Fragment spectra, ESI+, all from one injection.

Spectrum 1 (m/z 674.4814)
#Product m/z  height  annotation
98.9848  117  H4O4P+
109.1001  132  C8H13+
184.0743  999
265.2556  102  C18H33O+
491.3745  195  C30H51O5+
492.3753  158
531.4053  227  C33H55O5+
532.4130  89  C29H59NO5P+
671.6281  175
671.6455  156
Identity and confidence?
phosphatidylcholine; PC 28:2; C36H68NO8P; [M+H]+. RT = 14.7 min

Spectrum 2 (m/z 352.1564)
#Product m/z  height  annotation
166.0940  132
170.0819  486  C8H12NO3+
188.0627  162
220.0708  169  C10H10N3O3+
231.0574  217
249.0681  401  C12H13N2O2S+
290.1297  554
308.1403  999
308.1623  191  C12H26N3O4S+ loss of CO2
309.1455  187
Best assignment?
C13H26N3O6S+ fits the precursor and fragments; [M+H]+ of C13H25N3O6S. Structure not assigned. RT = 4.9 min

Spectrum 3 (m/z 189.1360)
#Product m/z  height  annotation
84.0808  999  C5H10N+
85.0836  77
126.0915  383
130.0864  143  C6H12NO2+ loss of CH5N3
What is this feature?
Ion formula C7H17N4O2+; adduct and structure open. Class: Carboxylic acids and derivatives. Confidence 0.97. RT = 1.2 min
